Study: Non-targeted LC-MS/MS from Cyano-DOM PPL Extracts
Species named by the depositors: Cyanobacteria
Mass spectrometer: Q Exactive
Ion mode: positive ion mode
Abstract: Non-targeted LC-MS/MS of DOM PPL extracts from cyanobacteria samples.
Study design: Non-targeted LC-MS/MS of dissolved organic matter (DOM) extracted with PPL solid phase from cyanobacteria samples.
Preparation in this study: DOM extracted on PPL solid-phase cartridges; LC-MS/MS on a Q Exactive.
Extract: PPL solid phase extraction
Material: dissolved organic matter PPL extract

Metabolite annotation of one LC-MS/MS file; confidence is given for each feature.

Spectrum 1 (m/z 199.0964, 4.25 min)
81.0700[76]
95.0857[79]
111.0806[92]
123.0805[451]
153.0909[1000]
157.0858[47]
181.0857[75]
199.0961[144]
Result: Ion formula C10H15O4+; adduct and structure open.
Annotated peaks: 81.0700 C6H9+ loss of C4H6O4; 95.0857 C7H11+ loss of C3H4O4; 111.0806 C7H11O+ loss of C3H4O3; 123.0805 C8H11O+ loss of C2H4O3; 153.0909 C9H13O2+ loss of CH2O2; 157.0858 C8H13O3+ loss of C2H2O; 181.0857 C10H13O3+ loss of H2O; 199.0961 C10H15O4+ (precursor)

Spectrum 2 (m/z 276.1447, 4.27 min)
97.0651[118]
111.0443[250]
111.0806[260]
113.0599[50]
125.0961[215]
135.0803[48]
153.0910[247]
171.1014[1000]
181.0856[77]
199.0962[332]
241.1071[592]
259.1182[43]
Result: Ion formula C12H22NO6+; adduct and structure open.
Annotated peaks: 97.0651 C6H9O+ loss of C6H13NO5; 111.0443 C6H7O2+ loss of C6H15NO4; 111.0806 C7H11O+ loss of C5H11NO5; 113.0599 C6H9O2+ loss of C6H13NO4; 125.0961 C8H13O+ loss of C4H9NO5; 135.0803 C9H11O+ loss of C3H11NO5; 153.0910 C9H13O2+ loss of C3H9NO4; 171.1014 C9H15O3+ loss of C3H7NO3; 181.0856 C10H13O3+ loss of C2H9NO3; 199.0962 C10H15O4+ loss of C2H7NO2; 241.1071 C12H17O5+ loss of H2O + NH3; 259.1182 C12H19O6+ loss of NH3

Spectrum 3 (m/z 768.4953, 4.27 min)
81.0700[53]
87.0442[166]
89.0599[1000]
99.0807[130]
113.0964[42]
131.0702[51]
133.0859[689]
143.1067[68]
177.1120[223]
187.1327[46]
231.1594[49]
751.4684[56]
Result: Likely formula C34H70O17 ([M+NH4]+, ion C34H74NO17+). Class: Organooxygen compounds.
Annotated peaks: 81.0700 C6H9+; 87.0442 C4H7O2+; 89.0599 C4H9O2+; 99.0807 C6H11O+; 113.0964 C7H13O+; 131.0702 C6H11O3+; 133.0859 C6H13O3+; 143.1067 C8H15O2+; 177.1120 C8H17O4+; 187.1327 C10H19O3+; 231.1594 C12H23O4+; 751.4684 C34H71O17+ loss of NH3
Structure candidates for C34H70O17 [M+NH4]+, most likely first: CCC(CO)(COCCOCCOCCOCCOCCOCCOCCO)COCCOCCOCCOCCOCCOCCOCCO (in silico): 7%; CCC(COCCOCCOCCOCCO)(COCCOCCOCCOCCOCCO)COCCOCCOCCOCCOCCO (in silico): 4%; not listed: 89%

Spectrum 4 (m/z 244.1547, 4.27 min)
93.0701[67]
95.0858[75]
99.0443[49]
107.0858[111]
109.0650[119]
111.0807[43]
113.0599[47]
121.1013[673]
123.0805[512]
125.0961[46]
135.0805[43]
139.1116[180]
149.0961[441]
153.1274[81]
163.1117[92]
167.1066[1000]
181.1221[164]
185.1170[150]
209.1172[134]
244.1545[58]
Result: Ion formula C12H22NO4+; adduct and structure open.
Annotated peaks: 93.0701 C7H9+ loss of C5H13NO4; 95.0858 C7H11+ loss of C5H11NO4; 99.0443 C5H7O2+ loss of C7H15NO2; 107.0858 C8H11+ loss of C4H11NO4; 109.0650 C7H9O+ loss of C5H13NO3; 111.0807 C7H11O+ loss of C5H11NO3; 113.0599 C6H9O2+ loss of C6H13NO2; 121.1013 C9H13+ loss of C3H9NO4; 123.0805 C8H11O+ loss of C4H11NO3; 125.0961 C8H13O+ loss of C4H9NO3; 135.0805 C9H11O+ loss of C3H11NO3; 139.1116 C9H15O+ loss of C3H7NO3; 149.0961 C10H13O+ loss of C2H9NO3; 153.1274 C10H17O+ loss of C2H5NO3; 163.1117 C11H15O+ loss of CH7NO3; 167.1066 C10H15O2+ loss of C2H7NO2; 181.1221 C11H17O2+ loss of CH5NO2; 185.1170 C10H17O3+ loss of C2H5NO; 209.1172 C12H17O3+ loss of H2O + NH3; 244.1545 C12H22NO4+ (precursor)

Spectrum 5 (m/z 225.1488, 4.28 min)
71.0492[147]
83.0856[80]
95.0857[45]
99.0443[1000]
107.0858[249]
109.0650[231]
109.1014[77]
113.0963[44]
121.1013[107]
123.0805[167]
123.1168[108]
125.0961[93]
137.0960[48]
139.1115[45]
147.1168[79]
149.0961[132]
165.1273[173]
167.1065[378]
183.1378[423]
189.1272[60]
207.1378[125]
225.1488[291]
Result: Ion formula C13H21O3+; adduct and structure open.
Annotated peaks: 71.0492 C4H7O+ loss of C9H14O2; 83.0856 C6H11+ loss of C7H10O3; 95.0857 C7H11+ loss of C6H10O3; 99.0443 C5H7O2+ loss of C8H14O; 107.0858 C8H11+ loss of C5H10O3; 109.0650 C7H9O+ loss of C6H12O2; 109.1014 C8H13+ loss of C5H8O3; 113.0963 C7H13O+ loss of C6H8O2; 121.1013 C9H13+ loss of C4H8O3; 123.0805 C8H11O+ loss of C5H10O2; 123.1168 C9H15+ loss of C4H6O3; 125.0961 C8H13O+ loss of C5H8O2; 137.0960 C9H13O+ loss of C4H8O2; 139.1115 C9H15O+ loss of C4H6O2; 147.1168 C11H15+ loss of C2H6O3; 149.0961 C10H13O+ loss of C3H8O2; 165.1273 C11H17O+ loss of C2H4O2; 167.1065 C10H15O2+ loss of C3H6O; 183.1378 C11H19O2+ loss of C2H2O; 189.1272 C13H17O+ loss of 2 H2O; 207.1378 C13H19O2+ loss of H2O; 225.1488 C13H21O3+ (precursor)

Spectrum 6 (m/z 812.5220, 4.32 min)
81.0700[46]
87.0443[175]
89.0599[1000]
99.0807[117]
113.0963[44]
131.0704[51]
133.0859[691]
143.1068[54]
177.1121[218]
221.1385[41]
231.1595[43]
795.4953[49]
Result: Likely formula C36H74O18 ([M+NH4]+, ion C36H78NO18+). Class: Organooxygen compounds.
Annotated peaks: 81.0700 C6H9+; 87.0443 C4H7O2+; 89.0599 C4H9O2+; 99.0807 C6H11O+; 113.0963 C7H13O+; 131.0704 C6H11O3+; 133.0859 C6H13O3+; 143.1068 C8H15O2+; 177.1121 C8H17O4+; 221.1385 C10H21O5+; 231.1595 C12H23O4+; 795.4953 C36H75O18+ loss of NH3
Structure candidates for C36H74O18 [M+NH4]+, most likely first: CCC(COCCOCCOCCOCCOCCO)(COCCOCCOCCOCCOCCO)COCCOCCOCCOCCOCCO: 30%; CCC(COCCOCCOCCOCCO)(COCCOCCOCCOCCO)COCCOCCOCCOCCOCCOCCOCCO (in silico): 5%; CCC(CO)(COCCOCCOCCOCCOCCOCCOCCO)COCCOCCOCCOCCOCCOCCOCCOCCO (in silico): 4%; not listed: 61%

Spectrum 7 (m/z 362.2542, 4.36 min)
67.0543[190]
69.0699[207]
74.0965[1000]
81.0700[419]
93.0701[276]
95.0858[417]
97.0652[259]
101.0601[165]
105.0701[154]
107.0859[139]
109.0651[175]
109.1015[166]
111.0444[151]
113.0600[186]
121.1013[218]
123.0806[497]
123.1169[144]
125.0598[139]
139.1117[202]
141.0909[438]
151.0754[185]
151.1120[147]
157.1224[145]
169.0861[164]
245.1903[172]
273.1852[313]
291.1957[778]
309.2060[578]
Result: Ion formula C18H36NO6+; adduct and structure open.
Annotated peaks: 67.0543 C5H7+; 69.0699 C5H9+; 81.0700 C6H9+; 93.0701 C7H9+; 95.0858 C7H11+; 97.0652 C6H9O+; 101.0601 C5H9O2+; 105.0701 C8H9+; 107.0859 C8H11+; 109.0651 C7H9O+; 109.1015 C8H13+; 111.0444 C6H7O2+; 113.0600 C6H9O2+; 121.1013 C9H13+; 123.0806 C8H11O+; 123.1169 C9H15+; 125.0598 C7H9O2+; 139.1117 C9H15O+; 141.0909 C8H13O2+; 151.0754 C9H11O2+; 151.1120 C10H15O+; 157.1224 C9H17O2+; 169.0861 C9H13O3+ loss of C9H23NO3; 245.1903 C17H25O+ loss of CH11NO5; 273.1852 C18H25O2+ loss of H11NO4; 291.1957 C18H27O3+ loss of H9NO3; 309.2060 C18H29O4+ loss of 2 H2O + NH3

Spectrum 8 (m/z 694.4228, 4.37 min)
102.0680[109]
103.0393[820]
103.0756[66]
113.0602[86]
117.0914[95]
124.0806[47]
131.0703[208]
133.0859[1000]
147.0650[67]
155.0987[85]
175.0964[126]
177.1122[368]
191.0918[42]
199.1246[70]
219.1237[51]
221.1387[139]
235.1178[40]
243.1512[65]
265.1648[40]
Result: Likely formula C30H60O16 ([M+NH4]+, ion C30H64NO16+).
Annotated peaks: 103.0393 C4H7O3+; 103.0756 C5H11O2+; 113.0602 C6H9O2+; 117.0914 C6H13O2+; 131.0703 C6H11O3+; 133.0859 C6H13O3+; 147.0650 C6H11O4+; 175.0964 C8H15O4+; 177.1122 C8H17O4+; 191.0918 C8H15O5+; 219.1237 C10H19O5+; 221.1387 C10H21O5+; 235.1178 C10H19O6+; 265.1648 C12H25O6+

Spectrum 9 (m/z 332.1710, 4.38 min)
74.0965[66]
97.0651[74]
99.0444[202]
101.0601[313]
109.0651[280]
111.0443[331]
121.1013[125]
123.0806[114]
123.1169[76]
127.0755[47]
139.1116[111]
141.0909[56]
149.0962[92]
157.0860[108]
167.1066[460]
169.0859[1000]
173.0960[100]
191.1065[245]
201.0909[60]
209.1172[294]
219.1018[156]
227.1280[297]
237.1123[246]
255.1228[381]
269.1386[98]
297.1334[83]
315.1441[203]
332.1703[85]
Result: Ion formula C15H26NO7+; adduct and structure open.
Annotated peaks: 97.0651 C6H9O+; 99.0444 C5H7O2+; 101.0601 C5H9O2+; 109.0651 C7H9O+; 111.0443 C6H7O2+; 121.1013 C9H13+; 123.0806 C8H11O+; 123.1169 C9H15+; 127.0755 C7H11O2+; 139.1116 C9H15O+ loss of C6H11NO6; 141.0909 C8H13O2+ loss of C7H13NO5; 149.0962 C10H13O+ loss of C5H13NO6; 157.0860 C8H13O3+ loss of C7H13NO4; 167.1066 C10H15O2+ loss of C5H11NO5; 169.0859 C9H13O3+ loss of C6H13NO4; 173.0960 C12H13O+ loss of C3H13NO6; 191.1065 C12H15O2+ loss of C3H11NO5; 201.0909 C13H13O2+ loss of C2H13NO5; 209.1172 C12H17O3+ loss of C3H9NO4; 219.1018 C13H15O3+ loss of C2H11NO4; 227.1280 C12H19O4+ loss of C3H7NO3; 237.1123 C13H17O4+ loss of C2H9NO3; 255.1228 C13H19O5+ loss of C2H7NO2; 269.1386 C14H21O5+ loss of CH5NO2; 297.1334 C15H21O6+ loss of H2O + NH3; 315.1441 C15H23O7+ loss of NH3; 332.1703 C15H26NO7+ (precursor)

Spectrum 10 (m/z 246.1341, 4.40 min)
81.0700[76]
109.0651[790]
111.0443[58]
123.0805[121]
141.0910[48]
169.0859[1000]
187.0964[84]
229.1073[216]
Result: Ion formula C11H20NO5+; adduct and structure open.
Annotated peaks: 81.0700 C6H9+ loss of C5H11NO5; 109.0651 C7H9O+ loss of C4H11NO4; 111.0443 C6H7O2+ loss of C5H13NO3; 123.0805 C8H11O+ loss of C3H9NO4; 141.0910 C8H13O2+ loss of C3H7NO3; 169.0859 C9H13O3+ loss of C2H7NO2; 187.0964 C9H15O4+ loss of C2H5NO; 229.1073 C11H17O5+ loss of NH3

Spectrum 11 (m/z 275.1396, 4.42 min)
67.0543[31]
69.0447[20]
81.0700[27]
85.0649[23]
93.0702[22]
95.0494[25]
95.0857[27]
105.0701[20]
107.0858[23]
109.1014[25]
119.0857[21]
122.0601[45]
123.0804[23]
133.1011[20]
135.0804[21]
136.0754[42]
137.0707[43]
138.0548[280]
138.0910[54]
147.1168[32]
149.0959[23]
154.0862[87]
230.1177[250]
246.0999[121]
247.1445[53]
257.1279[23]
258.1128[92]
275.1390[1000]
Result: Likely formula C15H18N2O3 ([M+H]+, ion C15H19N2O3+).
Annotated peaks: 67.0543 C5H7+; 69.0447 C3H5N2+; 81.0700 C6H9+ loss of C9H10N2O3; 85.0649 C5H9O+ loss of C10H10N2O2; 93.0702 C7H9+ loss of C8H10N2O3; 95.0494 C6H7O+ loss of C9H12N2O2; 95.0857 C7H11+ loss of C8H8N2O3; 105.0701 C8H9+ loss of C7H10N2O3; 107.0858 C8H11+ loss of C7H8N2O3; 109.1014 C8H13+ loss of C7H6N2O3; 119.0857 C9H11+ loss of C6H8N2O3; 122.0601 C7H8NO+ loss of C8H11NO2; 123.0804 C8H11O+ loss of C7H8N2O2; 133.1011 C10H13+ loss of C5H6N2O3; 135.0804 C9H11O+ loss of C6H8N2O2; 136.0754 C8H10NO+ loss of C7H9NO2; 137.0707 C7H9N2O+ loss of C8H10O2; 138.0548 C7H8NO2+ loss of C8H11NO; 138.0910 C8H12NO+ loss of C7H7NO2; 147.1168 C11H15+ loss of C4H4N2O3; 149.0959 C10H13O+ loss of C5H6N2O2; 154.0862 C8H12NO2+ loss of C7H7NO; 230.1177 C14H16NO2+ loss of CH3NO; 246.0999 C13H14N2O3+•; 247.1445 C14H19N2O2+ loss of CO; 257.1279 C15H17N2O2+ loss of H2O; 258.1128 C15H16NO3+ loss of NH3; 275.1390 C15H19N2O3+ (precursor)

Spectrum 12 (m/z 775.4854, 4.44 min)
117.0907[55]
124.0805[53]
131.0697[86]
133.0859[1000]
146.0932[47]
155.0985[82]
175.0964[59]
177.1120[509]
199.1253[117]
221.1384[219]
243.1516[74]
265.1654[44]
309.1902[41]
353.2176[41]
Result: No confident match or formula.

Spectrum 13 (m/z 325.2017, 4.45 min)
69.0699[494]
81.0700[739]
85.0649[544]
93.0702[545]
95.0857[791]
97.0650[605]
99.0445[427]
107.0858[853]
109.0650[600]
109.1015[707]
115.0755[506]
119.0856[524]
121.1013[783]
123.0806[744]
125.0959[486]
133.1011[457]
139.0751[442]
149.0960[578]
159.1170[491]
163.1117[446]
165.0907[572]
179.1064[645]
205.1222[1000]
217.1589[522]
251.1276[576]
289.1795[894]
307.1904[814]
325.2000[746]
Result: Ion formula C18H29O5+; adduct and structure open.
Annotated peaks: 69.0699 C5H9+; 81.0700 C6H9+; 85.0649 C5H9O+; 93.0702 C7H9+; 95.0857 C7H11+; 97.0650 C6H9O+; 99.0445 C5H7O2+; 107.0858 C8H11+; 109.0650 C7H9O+; 109.1015 C8H13+; 115.0755 C6H11O2+; 119.0856 C9H11+; 121.1013 C9H13+; 123.0806 C8H11O+; 125.0959 C8H13O+; 133.1011 C10H13+ loss of C8H16O5; 139.0751 C8H11O2+ loss of C10H18O3; 149.0960 C10H13O+ loss of C8H16O4; 159.1170 C12H15+ loss of C6H14O5; 163.1117 C11H15O+ loss of C7H14O4; 165.0907 C10H13O2+ loss of C8H16O3; 179.1064 C11H15O2+ loss of C7H14O3; 205.1222 C13H17O2+ loss of C5H12O3; 217.1589 C15H21O+ loss of C3H8O4; 251.1276 C14H19O4+ loss of C4H10O; 289.1795 C18H25O3+ loss of 2 H2O; 307.1904 C18H27O4+ loss of H2O; 325.2000 C18H29O5+ (precursor)

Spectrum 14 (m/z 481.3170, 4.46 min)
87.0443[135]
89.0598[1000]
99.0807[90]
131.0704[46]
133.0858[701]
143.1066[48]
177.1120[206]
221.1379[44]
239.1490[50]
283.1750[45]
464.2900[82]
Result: Formula only (level 4): ion C27H45O7+; adduct uncertain.
Annotated peaks: 87.0443 C4H7O2+; 99.0807 C6H11O+; 131.0704 C6H11O3+; 143.1066 C8H15O2+; 239.1490 C10H23O6+; 283.1750 C12H27O7+ loss of C15H18

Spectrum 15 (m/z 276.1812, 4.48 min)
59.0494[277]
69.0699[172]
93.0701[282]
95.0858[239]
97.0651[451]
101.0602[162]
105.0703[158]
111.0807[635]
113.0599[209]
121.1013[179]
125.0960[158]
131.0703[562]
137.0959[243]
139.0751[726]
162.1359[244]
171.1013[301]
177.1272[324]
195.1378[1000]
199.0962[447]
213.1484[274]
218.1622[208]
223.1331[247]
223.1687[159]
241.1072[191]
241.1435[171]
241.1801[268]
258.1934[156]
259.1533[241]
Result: Ion formula C13H26NO5+; adduct and structure open.
Annotated peaks: 59.0494 C3H7O+; 69.0699 C5H9+; 93.0701 C7H9+ loss of C6H17NO5; 95.0858 C7H11+ loss of C6H15NO5; 97.0651 C6H9O+ loss of C7H17NO4; 101.0602 C5H9O2+ loss of C8H17NO3; 105.0703 C8H9+ loss of C5H17NO5; 111.0807 C7H11O+ loss of C6H15NO4; 113.0599 C6H9O2+ loss of C7H17NO3; 121.1013 C9H13+ loss of C4H13NO5; 125.0960 C8H13O+ loss of C5H13NO4; 131.0703 C6H11O3+ loss of C7H15NO2; 137.0959 C9H13O+ loss of C4H13NO4; 139.0751 C8H11O2+ loss of C5H15NO3; 171.1013 C9H15O3+ loss of C4H11NO2; 177.1272 C12H17O+ loss of CH9NO4; 195.1378 C12H19O2+ loss of CH7NO3; 199.0962 C10H15O4+ loss of C3H11NO; 213.1484 C12H21O3+ loss of CH5NO2; 223.1331 C13H19O3+ loss of 2 H2O + NH3; 241.1435 C13H21O4+ loss of H2O + NH3; 259.1533 C13H23O5+ loss of NH3

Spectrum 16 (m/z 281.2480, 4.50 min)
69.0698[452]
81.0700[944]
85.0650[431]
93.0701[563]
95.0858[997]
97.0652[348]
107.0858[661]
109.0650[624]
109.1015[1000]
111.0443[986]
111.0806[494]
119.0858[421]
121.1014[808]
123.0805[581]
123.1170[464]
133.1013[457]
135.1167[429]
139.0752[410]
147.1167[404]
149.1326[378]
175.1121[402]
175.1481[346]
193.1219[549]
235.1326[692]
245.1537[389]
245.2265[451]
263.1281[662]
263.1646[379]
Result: Ion formula C18H33O2+; adduct and structure open.
Annotated peaks: 69.0698 C5H9+; 81.0700 C6H9+; 85.0650 C5H9O+ loss of C13H24O; 93.0701 C7H9+ loss of C11H24O2; 95.0858 C7H11+ loss of C11H22O2; 97.0652 C6H9O+ loss of C12H24O; 107.0858 C8H11+ loss of C10H22O2; 109.0650 C7H9O+ loss of C11H24O; 109.1015 C8H13+ loss of C10H20O2; 111.0443 C6H7O2+ loss of C12H26; 111.0806 C7H11O+ loss of C11H22O; 119.0858 C9H11+ loss of C9H22O2; 121.1014 C9H13+ loss of C9H20O2; 123.0805 C8H11O+ loss of C10H22O; 123.1170 C9H15+ loss of C9H18O2; 133.1013 C10H13+ loss of C8H20O2; 135.1167 C10H15+ loss of C8H18O2; 139.0752 C8H11O2+ loss of C10H22; 147.1167 C11H15+ loss of C7H18O2; 149.1326 C11H17+ loss of C7H16O2; 245.2265 C18H29+ loss of 2 H2O

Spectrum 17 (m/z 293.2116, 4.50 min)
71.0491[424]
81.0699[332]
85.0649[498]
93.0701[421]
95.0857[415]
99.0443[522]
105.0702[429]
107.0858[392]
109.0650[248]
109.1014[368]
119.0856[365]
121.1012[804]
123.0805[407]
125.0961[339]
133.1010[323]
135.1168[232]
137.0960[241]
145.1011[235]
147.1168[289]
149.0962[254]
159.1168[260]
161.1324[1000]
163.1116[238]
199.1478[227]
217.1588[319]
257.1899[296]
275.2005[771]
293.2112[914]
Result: Ion formula C18H29O3+; adduct and structure open.
Annotated peaks: 71.0491 C4H7O+; 81.0699 C6H9+; 85.0649 C5H9O+; 93.0701 C7H9+; 95.0857 C7H11+ loss of C11H18O3; 99.0443 C5H7O2+ loss of C13H22O; 105.0702 C8H9+ loss of C10H20O3; 107.0858 C8H11+ loss of C10H18O3; 109.0650 C7H9O+ loss of C11H20O2; 109.1014 C8H13+ loss of C10H16O3; 119.0856 C9H11+ loss of C9H18O3; 121.1012 C9H13+ loss of C9H16O3; 123.0805 C8H11O+ loss of C10H18O2; 125.0961 C8H13O+ loss of C10H16O2; 133.1010 C10H13+ loss of C8H16O3; 135.1168 C10H15+ loss of C8H14O3; 137.0960 C9H13O+ loss of C9H16O2; 145.1011 C11H13+ loss of C7H16O3; 147.1168 C11H15+ loss of C7H14O3; 149.0962 C10H13O+ loss of C8H16O2; 159.1168 C12H15+ loss of C6H14O3; 161.1324 C12H17+ loss of C6H12O3; 163.1116 C11H15O+ loss of C7H14O2; 199.1478 C15H19+ loss of C3H10O3; 217.1588 C15H21O+ loss of C3H8O2; 257.1899 C18H25O+ loss of 2 H2O; 275.2005 C18H27O2+ loss of H2O; 293.2112 C18H29O3+ (precursor)

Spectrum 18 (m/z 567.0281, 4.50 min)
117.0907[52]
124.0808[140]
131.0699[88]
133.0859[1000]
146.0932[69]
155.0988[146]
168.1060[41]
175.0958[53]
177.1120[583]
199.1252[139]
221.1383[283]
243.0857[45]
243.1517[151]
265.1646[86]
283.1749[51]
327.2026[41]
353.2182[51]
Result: Unknown.

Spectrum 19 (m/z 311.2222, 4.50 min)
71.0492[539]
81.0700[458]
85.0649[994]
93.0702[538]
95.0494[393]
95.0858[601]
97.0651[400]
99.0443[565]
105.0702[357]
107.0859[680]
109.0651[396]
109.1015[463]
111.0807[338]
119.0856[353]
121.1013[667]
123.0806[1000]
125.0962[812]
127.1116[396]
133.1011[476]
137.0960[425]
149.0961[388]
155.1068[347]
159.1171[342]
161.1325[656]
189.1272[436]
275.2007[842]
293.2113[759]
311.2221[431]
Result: Ion formula C18H31O4+; adduct and structure open.
Annotated peaks: 71.0492 C4H7O+; 81.0700 C6H9+; 85.0649 C5H9O+; 93.0702 C7H9+; 95.0494 C6H7O+; 95.0858 C7H11+; 97.0651 C6H9O+; 99.0443 C5H7O2+; 105.0702 C8H9+; 107.0859 C8H11+; 109.0651 C7H9O+; 109.1015 C8H13+; 111.0807 C7H11O+; 119.0856 C9H11+ loss of C9H20O4; 121.1013 C9H13+ loss of C9H18O4; 123.0806 C8H11O+ loss of C10H20O3; 125.0962 C8H13O+ loss of C10H18O3; 127.1116 C8H15O+ loss of C10H16O3; 133.1011 C10H13+ loss of C8H18O4; 137.0960 C9H13O+ loss of C9H18O3; 149.0961 C10H13O+ loss of C8H18O3; 155.1068 C9H15O2+ loss of C9H16O2; 159.1171 C12H15+ loss of C6H16O4; 161.1325 C12H17+ loss of C6H14O4; 275.2007 C18H27O2+ loss of 2 H2O; 293.2113 C18H29O3+ loss of H2O; 311.2221 C18H31O4+ (precursor)

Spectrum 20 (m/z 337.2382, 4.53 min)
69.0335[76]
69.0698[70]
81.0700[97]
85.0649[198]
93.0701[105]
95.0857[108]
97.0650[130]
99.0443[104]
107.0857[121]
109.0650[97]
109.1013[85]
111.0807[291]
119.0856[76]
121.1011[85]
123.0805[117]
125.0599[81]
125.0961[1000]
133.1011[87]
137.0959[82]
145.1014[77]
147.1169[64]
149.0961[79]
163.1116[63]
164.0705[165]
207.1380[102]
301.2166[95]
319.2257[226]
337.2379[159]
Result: Ion formula C20H33O4+; adduct and structure open.
Annotated peaks: 69.0335 C4H5O+; 69.0698 C5H9+; 81.0700 C6H9+; 85.0649 C5H9O+; 93.0701 C7H9+; 95.0857 C7H11+; 97.0650 C6H9O+; 99.0443 C5H7O2+; 107.0857 C8H11+; 109.0650 C7H9O+; 109.1013 C8H13+; 111.0807 C7H11O+; 119.0856 C9H11+; 121.1011 C9H13+; 123.0805 C8H11O+; 125.0599 C7H9O2+; 125.0961 C8H13O+; 133.1011 C10H13+; 137.0959 C9H13O+; 145.1014 C11H13+ loss of C9H20O4; 147.1169 C11H15+ loss of C9H18O4; 149.0961 C10H13O+ loss of C10H20O3; 163.1116 C11H15O+ loss of C9H18O3; 207.1380 C13H19O2+ loss of C7H14O2; 301.2166 C20H29O2+ loss of 2 H2O; 319.2257 C20H31O3+ loss of H2O; 337.2379 C20H33O4+ (precursor)

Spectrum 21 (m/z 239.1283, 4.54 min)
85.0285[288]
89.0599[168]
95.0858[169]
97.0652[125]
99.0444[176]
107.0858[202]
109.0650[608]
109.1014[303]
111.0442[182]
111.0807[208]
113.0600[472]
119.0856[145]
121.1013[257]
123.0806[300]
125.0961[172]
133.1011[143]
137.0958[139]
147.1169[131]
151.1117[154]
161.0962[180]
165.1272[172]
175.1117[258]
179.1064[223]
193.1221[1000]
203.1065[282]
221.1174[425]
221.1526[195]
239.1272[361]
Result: Likely formula C13H18O4 ([M+H]+, ion C13H19O4+).
Annotated peaks: 85.0285 C4H5O2+ loss of C9H14O2; 89.0599 C4H9O2+ loss of C9H10O2; 95.0858 C7H11+ loss of C6H8O4; 97.0652 C6H9O+ loss of C7H10O3; 99.0444 C5H7O2+ loss of C8H12O2; 107.0858 C8H11+ loss of C5H8O4; 109.0650 C7H9O+ loss of C6H10O3; 109.1014 C8H13+ loss of C5H6O4; 111.0442 C6H7O2+ loss of C7H12O2; 111.0807 C7H11O+ loss of C6H8O3; 113.0600 C6H9O2+ loss of C7H10O2; 119.0856 C9H11+ loss of C4H8O4; 121.1013 C9H13+ loss of C4H6O4; 123.0806 C8H11O+ loss of C5H8O3; 125.0961 C8H13O+ loss of C5H6O3; 133.1011 C10H13+ loss of C3H6O4; 137.0958 C9H13O+ loss of C4H6O3; 147.1169 C11H15+ loss of C2H4O4; 151.1117 C10H15O+ loss of C3H4O3; 161.0962 C11H13O+ loss of C2H6O3; 165.1272 C11H17O+ loss of C2H2O3; 175.1117 C12H15O+ loss of CH2O2 + H2O; 179.1064 C11H15O2+ loss of C2H4O2; 193.1221 C12H17O2+ loss of CH2O2; 203.1065 C13H15O2+ loss of 2 H2O; 221.1174 C13H17O3+ loss of H2O; 239.1272 C13H19O4+ (precursor)

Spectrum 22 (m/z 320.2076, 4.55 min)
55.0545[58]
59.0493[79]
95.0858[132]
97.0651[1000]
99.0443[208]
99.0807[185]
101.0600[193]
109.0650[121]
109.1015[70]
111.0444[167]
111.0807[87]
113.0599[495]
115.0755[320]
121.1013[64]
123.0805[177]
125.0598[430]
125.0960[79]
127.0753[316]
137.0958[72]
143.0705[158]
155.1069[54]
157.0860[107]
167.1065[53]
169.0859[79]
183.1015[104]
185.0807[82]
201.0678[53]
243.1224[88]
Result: Best ion formula, uncertain: C15H30NO6+.
Annotated peaks: 55.0545 C4H7+; 59.0493 C3H7O+; 95.0858 C7H11+; 97.0651 C6H9O+; 99.0443 C5H7O2+; 99.0807 C6H11O+; 101.0600 C5H9O2+; 109.0650 C7H9O+; 109.1015 C8H13+; 111.0444 C6H7O2+; 111.0807 C7H11O+; 113.0599 C6H9O2+; 115.0755 C6H11O2+; 121.1013 C9H13+ loss of C6H17NO6; 123.0805 C8H11O+ loss of C7H19NO5; 125.0598 C7H9O2+ loss of C8H21NO4; 125.0960 C8H13O+ loss of C7H17NO5; 127.0753 C7H11O2+ loss of C8H19NO4; 137.0958 C9H13O+ loss of C6H17NO5; 143.0705 C7H11O3+ loss of C8H19NO3; 155.1069 C9H15O2+ loss of C6H15NO4; 157.0860 C8H13O3+ loss of C7H17NO3; 167.1065 C10H15O2+ loss of C5H15NO4; 169.0859 C9H13O3+ loss of C6H17NO3; 243.1224 C12H19O5+ loss of C3H11NO
